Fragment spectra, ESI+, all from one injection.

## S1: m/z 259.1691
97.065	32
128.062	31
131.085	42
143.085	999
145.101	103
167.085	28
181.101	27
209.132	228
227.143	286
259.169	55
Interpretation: The ion is C17H23O2+. Estimated probability 1.00. Observed at 5.2 min.
Peak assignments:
259.169 C17H23O2+ precursor
227.143 C16H19O+ (loss of CH4O)
209.132 C16H17+ (loss of CH6O2)
145.101 C11H13+
143.085 C11H11+
131.085 C10H11+

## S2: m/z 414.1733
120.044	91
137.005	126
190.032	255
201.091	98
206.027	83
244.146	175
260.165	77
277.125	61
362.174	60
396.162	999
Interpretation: Ion C23H28NO4S+, likely [M+H]+ of C23H27NO4S; structure open. Estimated probability 0.99. Observed at 5.2 min.
Peak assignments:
396.162 C23H26NO3S+ (loss of H2O)
362.174 C23H24NO3+ (loss of H4OS)
277.125 C16H21O2S+
260.165 C16H22NO2+
244.146 C16H20O2+•
206.027 C10H8NO2S+
201.091 C13H13O2+
190.032 C10H8NOS+
137.005 C7H5OS+
120.044 C7H6NO+

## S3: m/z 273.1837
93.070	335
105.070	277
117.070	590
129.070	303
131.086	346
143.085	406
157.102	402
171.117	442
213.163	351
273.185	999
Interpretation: The ion is C18H25O2+. Estimated probability 1.00. Observed at 5.3 min.
Peak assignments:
273.185 C18H25O2+ precursor
213.163 C16H21+ (loss of C2H4O2)
171.117 C13H15+
157.102 C12H13+
143.085 C11H11+
131.086 C10H11+
129.070 C10H9+
117.070 C9H9+
105.070 C8H9+
93.070 C7H9+

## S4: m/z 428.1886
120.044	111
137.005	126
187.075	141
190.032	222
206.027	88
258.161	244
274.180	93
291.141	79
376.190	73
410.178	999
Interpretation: Ion formula probably C24H30NO4S+. Estimated probability 0.53. Observed at 5.3 min.
Peak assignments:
410.178 C24H28NO3S+ (loss of H2O)
376.190 C24H26NO3+ (loss of H4OS)
291.141 C17H23O2S+
274.180 C17H24NO2+
258.161 C17H22O2+•
206.027 C10H8NO2S+
190.032 C10H8NOS+
187.075 C12H11O2+
137.005 C7H5OS+
120.044 C7H6NO+

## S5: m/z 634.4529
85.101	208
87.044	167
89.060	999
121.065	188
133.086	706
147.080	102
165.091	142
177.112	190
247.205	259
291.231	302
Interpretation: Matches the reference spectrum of Nonoxynol-9. Formula C33H60O10, ion [M+NH4]+, structure CCCCCCCCCc1ccc(OCCOCCOCCOCCOCCOCCOCCOCCOCCO)cc1. Observed at 5.3 min.
Peak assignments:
291.231 C19H31O2+ (piece *CCOCCOc1ccc(CCCCCCCCC)cc1)
247.205 C17H27O+ (piece *CCOc1ccc(CCCCCCCCC)cc1)
177.112 C8H17O4+ (piece *CCOCCOCCOCCO)
165.091 C10H13O2+
147.080 C10H11O+
133.086 C6H13O3+ (piece *CCOCCOCCO)
121.065 C8H9O+
89.060 C4H9O2+ (piece *CCOCCO)
87.044 C4H7O2+
85.101 C6H13+ (piece *CCCCCC)

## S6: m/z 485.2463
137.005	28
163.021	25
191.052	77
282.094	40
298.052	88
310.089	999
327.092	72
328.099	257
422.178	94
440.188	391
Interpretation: The ion is C27H37N2O4S+. Another ion of the same compound would help confirm this. Estimated probability 0.92. Observed at 5.4 min.
Peak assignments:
440.188 C25H30NO4S+ (loss of C2H7N)
422.178 C25H28NO3S+ (loss of C2H9NO)
328.099 C18H18NO3S+
310.089 C18H16NO2S+
298.052 C16H12NO3S+
282.094 C17H16NOS+
191.052 C11H11OS+

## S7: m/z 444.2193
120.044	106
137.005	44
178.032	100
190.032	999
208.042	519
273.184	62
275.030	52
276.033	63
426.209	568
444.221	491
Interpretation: Ion C25H34NO4S+, likely [M+H]+ of C25H33NO4S; structure open. Estimated probability 0.97. Observed at 5.5 min.
Peak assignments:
444.221 C25H34NO4S+ precursor
426.209 C25H32NO3S+ (loss of H2O)
276.033 C13H10NO4S+
273.184 C18H25O2+
208.042 C10H10NO2S+
190.032 C10H8NOS+
178.032 C9H8NOS+
137.005 C7H5OS+
120.044 C7H6NO+

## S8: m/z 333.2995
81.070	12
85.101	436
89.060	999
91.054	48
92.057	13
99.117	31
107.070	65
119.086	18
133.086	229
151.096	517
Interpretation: The ion is C19H41O4+. Estimated probability 1.00. Observed at 5.5 min.
Peak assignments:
151.096 C6H15O4+
107.070 C4H11O3+
91.054 C7H7+
85.101 C6H13+

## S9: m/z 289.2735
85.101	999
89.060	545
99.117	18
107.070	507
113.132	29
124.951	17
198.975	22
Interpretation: Ion C17H37O3+, likely [M+H]+ of C17H36O3; structure open. Estimated probability 0.98. Observed at 5.5 min.
Peak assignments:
107.070 C4H11O3+
85.101 C6H13+

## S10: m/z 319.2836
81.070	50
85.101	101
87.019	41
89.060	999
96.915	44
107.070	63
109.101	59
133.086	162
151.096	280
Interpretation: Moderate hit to Triethylene Glycol Monododecyl Ether, CCCCCCCCCCCCOCCOCCOCCO; C18H38O4 as [M+H]+. The formula is firmer than the structure. Chain, branch and double-bond positions are not determined. Observed at 5.5 min.
Peak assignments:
151.096 C6H15O4+
107.070 C4H11O3+
85.101 C6H13+

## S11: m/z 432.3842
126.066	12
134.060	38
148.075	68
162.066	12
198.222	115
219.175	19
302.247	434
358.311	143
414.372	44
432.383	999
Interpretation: Ion C28H50NO2+, likely [M+H]+ of C28H49NO2; structure open. Estimated probability 0.74. Observed at 5.5 min.
Chance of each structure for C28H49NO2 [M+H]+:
CCCCCCCCCCCCNCC(=O)c1cc(C(C)(C)C)c(O)c(C(C)(C)C)c1 (in silico) 18%
none of these 82%
Peak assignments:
432.383 C28H50NO2+ precursor
414.372 C28H48NO+ (loss of H2O)
358.311 C24H40NO+ (loss of C4H10O)
302.247 C20H32NO+
219.175 C15H23O+
198.222 C13H28N+
148.075 C9H10NO+
134.060 C8H8NO+

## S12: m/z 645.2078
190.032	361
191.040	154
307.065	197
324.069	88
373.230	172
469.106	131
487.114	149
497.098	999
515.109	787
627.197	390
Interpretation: Formula only (level 4): C29H35F3N2O9S, [M+H]+. Observed at 5.6 min.
Peak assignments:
627.197 C29H34F3N2O8S+ (loss of H2O)
515.109 C22H22F3N2O7S+
497.098 C22H20F3N2O6S+
487.114 C21H22F3N2O6S+

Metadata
Source: Pseudomonas
Instrument: Q Exactive
Fraction: 12
Project: Fractions Pseudomonas
